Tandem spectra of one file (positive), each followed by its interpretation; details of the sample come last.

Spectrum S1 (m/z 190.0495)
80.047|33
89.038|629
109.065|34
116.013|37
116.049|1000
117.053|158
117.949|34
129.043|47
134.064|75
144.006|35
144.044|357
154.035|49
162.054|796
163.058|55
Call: Putatively Kynurenic acid (C10H7NO3, [M+H]+): O=C(O)c1cc(=O)c2ccccc2[nH]1. (Quinolines and derivatives). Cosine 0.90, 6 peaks. Observed at 2.7 min.
Peaks:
  m/z 162.054 C9H8NO2+
  m/z 144.044 C9H6NO+
  m/z 116.049 C8H6N+
  m/z 89.038 C7H5+

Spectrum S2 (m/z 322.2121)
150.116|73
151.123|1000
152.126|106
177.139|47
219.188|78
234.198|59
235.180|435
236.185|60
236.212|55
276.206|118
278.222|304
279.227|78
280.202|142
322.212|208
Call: Level 4: C17H27N3O3 | [M+H]+. Observed at 2.9 min.
Peaks:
  m/z 322.212 precursor
  m/z 280.202 C15H26N3O2+
  m/z 278.222 C16H28N3O+
  m/z 276.206 C16H26N3O+
  m/z 236.212 C14H26N3+
  m/z 235.180 C14H23N2O+
  m/z 177.139 C11H17N2+
  m/z 151.123 C9H15N2+

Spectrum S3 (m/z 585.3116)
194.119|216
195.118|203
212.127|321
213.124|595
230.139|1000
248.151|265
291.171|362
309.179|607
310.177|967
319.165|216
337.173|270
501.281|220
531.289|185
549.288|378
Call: Ion C27H45N4O10+, likely [M+H]+ of C27H44N4O10; structure open. Observed at 2.9 min.
Chance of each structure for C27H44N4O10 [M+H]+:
  0.15 CC(C)CC(NCC(=O)C(O)C(O)C(O)CO)C(=O)N1CCCC1C(=O)N1CCCC1C(=O)N1CCCC1C(=O)O (in silico)
  0.05 CCC(C)C(NCC(=O)C(O)C(O)C(O)CO)C(=O)N1CCCC1C(=O)N1CCCC1C(=O)N1CCCC1C(=O)O (in silico)
  0.80 something else
Peaks:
  m/z 531.289 C25H43N2O10+
  m/z 501.281 C24H41N2O9+
  m/z 319.165 C17H23N2O4+
  m/z 310.177 C15H24N3O4+
  m/z 291.171 C16H23N2O3+
  m/z 248.151 C14H20N2O2+•
  m/z 230.139 C11H20NO4+
  m/z 213.124 C10H17N2O3+
  m/z 212.127 C11H18NO3+

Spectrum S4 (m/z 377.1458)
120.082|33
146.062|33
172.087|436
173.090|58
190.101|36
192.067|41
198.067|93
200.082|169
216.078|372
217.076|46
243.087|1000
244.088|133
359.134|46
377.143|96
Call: Formula C17H20N4O6, ion [M+H]+. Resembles Riboflavin (Cc1cc2nc3c(O)nc(=O)nc-3n(CC(O)C(O)C(O)CO)c2cc1C) but not peak for peak; possibly an isomer. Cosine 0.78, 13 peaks. Observed at 3.2 min.
Peaks:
  m/z 377.143 precursor
  m/z 217.076 C15H9N2+
  m/z 216.078 C13H12O3+•
  m/z 200.082 C11H10N3O+
  m/z 172.087 C10H10N3+

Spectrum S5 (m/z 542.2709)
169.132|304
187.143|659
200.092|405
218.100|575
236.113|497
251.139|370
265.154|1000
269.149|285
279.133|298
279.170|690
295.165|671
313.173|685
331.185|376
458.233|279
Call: Ion C25H40N3O10+, likely [M+H]+ of C25H39N3O10; structure open. Likely class: Carboxylic acids and derivatives. Observed at 3.4 min.
Chance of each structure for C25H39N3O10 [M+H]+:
  0.18 CC(C)CC(NC(=O)C(NCC(=O)C(O)C(O)C(O)CO)C(C)O)C(=O)NC(Cc1ccccc1)C(=O)O (in silico)
  0.03 CCC(C)C(NC(=O)C(NCC(=O)C(O)C(O)C(O)CO)C(C)O)C(=O)NC(Cc1ccccc1)C(=O)O (in silico)
  0.79 something else
Peaks:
  m/z 331.185 C15H27N2O6+
  m/z 295.165 C15H23N2O4+
  m/z 279.170 C15H23N2O3+
  m/z 279.133 C14H19N2O4+
  m/z 269.149 C13H21N2O4+
  m/z 265.154 C14H21N2O3+
  m/z 251.139 C13H19N2O3+
  m/z 236.113 C9H18NO6+
  m/z 200.092 C9H14NO4+

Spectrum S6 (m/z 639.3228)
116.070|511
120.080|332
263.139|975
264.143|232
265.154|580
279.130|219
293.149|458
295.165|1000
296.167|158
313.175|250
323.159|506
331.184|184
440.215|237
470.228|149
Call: Ion C30H47N4O11+, likely [M+H]+ of C30H46N4O11; structure open. Likely class: Carboxylic acids and derivatives. Observed at 3.5 min.
Chance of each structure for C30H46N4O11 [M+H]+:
  0.18 CC(C)CC(NC(=O)C(NCC(=O)C(O)C(O)C(O)CO)C(C)O)C(=O)NC(Cc1ccccc1)C(=O)N1CCCC1C(=O)O (in silico)
  0.82 something else
Peaks:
  m/z 440.215 C21H32N2O8+•
  m/z 331.184 C10H27N4O8+
  m/z 323.159 C16H23N2O5+
  m/z 313.175 C15H25N2O5+
  m/z 295.165 C15H23N2O4+
  m/z 293.149 C15H21N2O4+
  m/z 279.130 C9H19N4O6+
  m/z 265.154 C14H21N2O3+
  m/z 263.139 C14H19N2O3+
  m/z 120.080 C8H10N+
  m/z 116.070 C5H10NO2+

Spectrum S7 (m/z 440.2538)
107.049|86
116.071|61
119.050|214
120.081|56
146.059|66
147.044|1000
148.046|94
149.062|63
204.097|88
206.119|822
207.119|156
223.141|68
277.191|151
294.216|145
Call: Ion C25H34N3O4+, likely [M+H]+ of C25H33N3O4; structure open. Observed at 3.6 min.
Chance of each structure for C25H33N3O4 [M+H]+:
  0.19 O=C(C=Cc1ccc(O)cc1)NCCCCNCCCNC(=O)CCc1ccc(O)cc1 (in silico)
  0.81 something else
Peaks:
  m/z 294.216 C16H28N3O2+
  m/z 277.191 C16H25N2O2+
  m/z 204.097 C7H14N3O4+
  m/z 147.044 C9H7O2+
  m/z 146.059 C9H8NO+
  m/z 120.081 C8H10N+
  m/z 116.071 C5H10NO2+
  m/z 107.049 C7H7O+

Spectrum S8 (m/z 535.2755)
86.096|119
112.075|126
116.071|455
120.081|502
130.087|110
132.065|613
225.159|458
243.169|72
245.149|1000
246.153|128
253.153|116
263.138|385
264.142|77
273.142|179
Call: Composition C26H39N4O8+; not identified further. Likely class: Polypeptides. Observed at 3.7 min.
Peaks:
  m/z 263.138 C14H19N2O3+
  m/z 253.153 C13H21N2O3+
  m/z 245.149 C11H21N2O4+
  m/z 243.169 C12H23N2O3+
  m/z 225.159 C12H21N2O2+
  m/z 132.065 C5H10NO3+
  m/z 130.087 C6H12NO2+
  m/z 120.081 C8H10N+
  m/z 116.071 C5H10NO2+
  m/z 112.075 C6H10NO+
  m/z 86.096 C5H12N+

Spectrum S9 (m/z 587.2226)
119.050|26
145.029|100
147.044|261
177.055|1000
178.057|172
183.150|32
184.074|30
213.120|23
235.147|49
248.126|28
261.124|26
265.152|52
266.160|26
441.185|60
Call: Ion C29H35N2O11+, likely [M+H]+ of C29H34N2O11; structure open. Observed at 3.8 min.
Peaks:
  m/z 441.185 C20H29N2O9+
  m/z 235.147 C18H19+
  m/z 177.055 C10H9O3+
  m/z 147.044 C9H7O2+
  m/z 145.029 C9H5O2+

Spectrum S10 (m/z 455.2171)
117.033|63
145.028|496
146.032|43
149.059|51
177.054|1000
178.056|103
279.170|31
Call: Ion C25H31N2O6+, likely [M+H]+ of C25H30N2O6; structure open. Likely class: Cinnamic acids and derivatives. Observed at 4.5 min.
Chance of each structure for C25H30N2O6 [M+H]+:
  0.21 COc1cc(C=CC(=O)NCCCCCNC(=O)C=Cc2ccc(O)c(OC)c2)ccc1O (in silico)
  0.79 something else
Peaks:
  m/z 177.054 C10H9O3+
  m/z 149.059 C9H9O2+
  m/z 145.028 C9H5O2+
  m/z 117.033 C8H5O+

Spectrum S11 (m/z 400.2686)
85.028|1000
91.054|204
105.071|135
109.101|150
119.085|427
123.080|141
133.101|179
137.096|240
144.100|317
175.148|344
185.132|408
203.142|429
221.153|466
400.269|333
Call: Composition C21H38NO6+; not identified further. Observed at 5.0 min.
Peaks:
  m/z 400.269 precursor
  m/z 221.153 C14H21O2+
  m/z 203.142 C14H19O+
  m/z 185.132 C14H17+
  m/z 175.148 C13H19+
  m/z 137.096 C9H13O+
  m/z 133.101 C10H13+
  m/z 123.080 C8H11O+
  m/z 119.085 C9H11+
  m/z 109.101 C8H13+
  m/z 91.054 C7H7+
  m/z 85.028 C4H5O2+

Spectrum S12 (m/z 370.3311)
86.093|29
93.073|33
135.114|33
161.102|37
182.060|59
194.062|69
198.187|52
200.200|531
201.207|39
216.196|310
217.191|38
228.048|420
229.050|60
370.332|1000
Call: Composition C22H44NO3+; not identified further. Observed at 5.1 min.
Peaks:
  m/z 370.332 precursor
  m/z 216.196 C12H26NO2+
  m/z 200.200 C12H26NO+

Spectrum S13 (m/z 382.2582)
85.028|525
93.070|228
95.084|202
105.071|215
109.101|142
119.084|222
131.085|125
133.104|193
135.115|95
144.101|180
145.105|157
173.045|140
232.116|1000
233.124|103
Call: Lipid: CAR 14:3;O (C21H35NO5, [M+H]+). The places of the oxygens and of any double bond are not determined. Observed at 5.5 min.
Peaks:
  m/z 173.045 C7H9O5+
  m/z 144.101 C7H14NO2+
  m/z 131.085 C10H11+
  m/z 109.101 C8H13+
  m/z 95.084 C7H11+
  m/z 93.070 C7H9+
  m/z 85.028 C4H5O2+

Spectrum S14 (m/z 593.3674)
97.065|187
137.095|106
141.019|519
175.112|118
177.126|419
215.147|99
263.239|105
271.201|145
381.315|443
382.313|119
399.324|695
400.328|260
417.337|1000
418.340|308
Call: Ion C33H53O9+, likely [M+H]+ of C33H52O9; structure open. Likely class: Steroids and steroid derivatives. Observed at 5.8 min.
Peaks:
  m/z 417.337 C27H45O3+
  m/z 399.324 C27H43O2+
  m/z 381.315 C27H41O+
  m/z 177.126 C12H17O+
  m/z 175.112 C12H15O+
  m/z 141.019 C6H5O4+
  m/z 97.065 C6H9O+

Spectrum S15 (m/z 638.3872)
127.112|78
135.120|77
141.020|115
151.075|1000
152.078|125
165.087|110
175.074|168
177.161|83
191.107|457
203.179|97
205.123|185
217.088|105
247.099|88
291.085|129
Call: Ion C34H56NO10+, likely [M+NH4]+ of C34H52O10; structure open. Likely class: Prenol lipids. Observed at 6.0 min.
Peaks:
  m/z 291.085 C15H15O6+
  m/z 217.088 C16H11N+•
  m/z 203.179 C15H23+
  m/z 191.107 C12H15O2+
  m/z 151.075 C9H11O2+
  m/z 127.112 C8H15O+

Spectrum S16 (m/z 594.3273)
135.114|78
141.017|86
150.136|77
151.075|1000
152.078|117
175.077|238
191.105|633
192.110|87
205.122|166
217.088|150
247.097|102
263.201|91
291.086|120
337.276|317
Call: Composition C31H48NO10+; not identified further. Observed at 6.0 min.
Peaks:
  m/z 337.276 C24H35N+•
  m/z 291.086 C15H15O6+
  m/z 263.201 C17H27O2+
  m/z 247.097 C14H15O4+
  m/z 217.088 C16H11N+•
  m/z 205.122 C13H17O2+
  m/z 191.105 C12H15O2+
  m/z 151.075 C9H11O2+
  m/z 141.017 C6H5O4+

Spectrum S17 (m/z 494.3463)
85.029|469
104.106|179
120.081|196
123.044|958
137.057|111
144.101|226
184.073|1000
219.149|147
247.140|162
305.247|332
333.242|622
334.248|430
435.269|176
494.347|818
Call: [M+H]+ of CAR 21:4;O2, C28H47NO6 (rule-based lipid annotation). Only the carbons, unsaturation and extra oxygens of the chain are known. Observed at 6.2 min.
Peaks:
  m/z 494.347 precursor
  m/z 334.248 C21H34O3+•
  m/z 333.242 C21H33O3+
  m/z 305.247 C20H33O2+
  m/z 184.073 C9H12O4+•
  m/z 144.101 C7H14NO2+
  m/z 123.044 C7H7O2+
  m/z 120.081 C8H10N+
  m/z 104.106 C5H14NO+
  m/z 85.029 C4H5O2+

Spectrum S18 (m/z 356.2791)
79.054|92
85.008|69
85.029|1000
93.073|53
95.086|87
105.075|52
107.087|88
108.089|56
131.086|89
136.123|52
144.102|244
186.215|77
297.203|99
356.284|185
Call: Fragments are those of a acylcarnitine. Mass fits CAR 13:1, C20H37NO4, as [M+H]+. Observed at 6.3 min.
Peaks:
  m/z 144.102 C7H14NO2+
  m/z 131.086 C10H11+
  m/z 95.086 C7H11+
  m/z 85.029 C4H5O2+
  m/z 79.054 C6H7+

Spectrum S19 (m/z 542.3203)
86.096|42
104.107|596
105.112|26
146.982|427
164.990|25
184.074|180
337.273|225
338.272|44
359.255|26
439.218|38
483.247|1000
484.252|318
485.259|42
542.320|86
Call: Composition C26H50NNaO7P+; not identified further. Likely class: Glycerophospholipids. Observed at 6.4 min.
Peaks:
  m/z 542.320 precursor
  m/z 483.247 C23H41NaO7P+
  m/z 337.273 C21H37O3+
  m/z 184.074 C12H10NO+
  m/z 146.982 C2H5NaO4P+
  m/z 104.107 C5H14NO+
  m/z 86.096 C5H12N+

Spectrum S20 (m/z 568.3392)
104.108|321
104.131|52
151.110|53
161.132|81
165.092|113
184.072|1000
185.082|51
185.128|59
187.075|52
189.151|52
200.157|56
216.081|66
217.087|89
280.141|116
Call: Level 3: LPC 22:6 | C30H50NO7P | [M+H]+. The chain is known only by its carbons and double bonds. Observed at 6.5 min.
Peaks:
  m/z 216.081 C16H10N+
  m/z 187.075 C12H11O2+
  m/z 184.072 C5H15NO4P+
  m/z 161.132 C12H17+
  m/z 104.108 C5H14NO+

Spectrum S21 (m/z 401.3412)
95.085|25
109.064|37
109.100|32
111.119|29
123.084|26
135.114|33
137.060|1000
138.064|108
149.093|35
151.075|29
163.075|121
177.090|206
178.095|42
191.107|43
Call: Composition C27H45O2+; not identified further. Likely class: Prenol lipids. Observed at 7.1 min.
Chance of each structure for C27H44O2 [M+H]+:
  0.30 CC(=CCCC1(C)CCc2cc(O)cc(C)c2O1)CCCC(C)CCCC(C)C
  0.70 something else
Peaks:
  m/z 191.107 C12H15O2+
  m/z 177.090 C11H13O2+
  m/z 163.075 C10H11O2+
  m/z 137.060 C8H9O2+

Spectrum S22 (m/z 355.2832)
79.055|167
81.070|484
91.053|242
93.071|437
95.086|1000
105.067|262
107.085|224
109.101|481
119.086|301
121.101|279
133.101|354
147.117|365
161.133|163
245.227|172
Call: Ion C21H39O4+, likely [M+H]+ of C21H38O4; structure open. Likely class: Fatty Acyls. Observed at 7.7 min.
Peaks:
  m/z 245.227 C18H29+
  m/z 161.133 C12H17+
  m/z 147.117 C11H15+
  m/z 133.101 C10H13+
  m/z 121.101 C9H13+
  m/z 119.086 C9H11+
  m/z 109.101 C8H13+
  m/z 107.085 C8H11+
  m/z 95.086 C7H11+
  m/z 93.071 C7H9+
  m/z 81.070 C6H9+
  m/z 79.055 C6H7+

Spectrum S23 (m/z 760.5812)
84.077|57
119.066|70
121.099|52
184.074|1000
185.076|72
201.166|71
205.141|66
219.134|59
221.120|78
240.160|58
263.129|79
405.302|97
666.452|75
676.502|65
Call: Lipid: PC 34:1 (C42H82NO8P, [M+H]+). Observed at 8.4 min.
Peaks:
  m/z 263.129 C15H19O4+
  m/z 240.160 C13H22NO3+
  m/z 184.074 C5H15NO4P+

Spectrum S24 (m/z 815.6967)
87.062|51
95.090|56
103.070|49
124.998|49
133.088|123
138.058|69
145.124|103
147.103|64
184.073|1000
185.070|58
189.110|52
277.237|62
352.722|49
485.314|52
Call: Fragments are those of a sphingomyelin. Mass fits SM 42:1;O2, C47H95N2O6P, as [M+H]+. Sum composition; the individual chains are not resolved. Observed at 9.0 min.
Peaks:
  m/z 185.070 C11H9N2O+
  m/z 184.073 C5H15NO4P+
  m/z 124.998 C4HN2O3+

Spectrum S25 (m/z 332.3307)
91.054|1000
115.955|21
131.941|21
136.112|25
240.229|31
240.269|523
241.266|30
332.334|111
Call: Composition C23H42N+; not identified further. Likely class: Benzene and substituted derivatives. Observed at 12.1 min.
Peaks:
  m/z 332.334 precursor
  m/z 240.269 C16H34N+
  m/z 91.054 C7H7+

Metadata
Organism: Mus musculus
Acquired on: maXis
Study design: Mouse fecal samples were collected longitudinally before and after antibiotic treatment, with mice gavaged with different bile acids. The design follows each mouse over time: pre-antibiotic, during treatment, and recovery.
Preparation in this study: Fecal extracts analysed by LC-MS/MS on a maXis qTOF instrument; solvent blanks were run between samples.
Method: maXis qTOF, LC-MS/MS
Material: feces
Treatment: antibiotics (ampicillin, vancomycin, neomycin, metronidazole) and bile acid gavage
Time: 48 hours
Data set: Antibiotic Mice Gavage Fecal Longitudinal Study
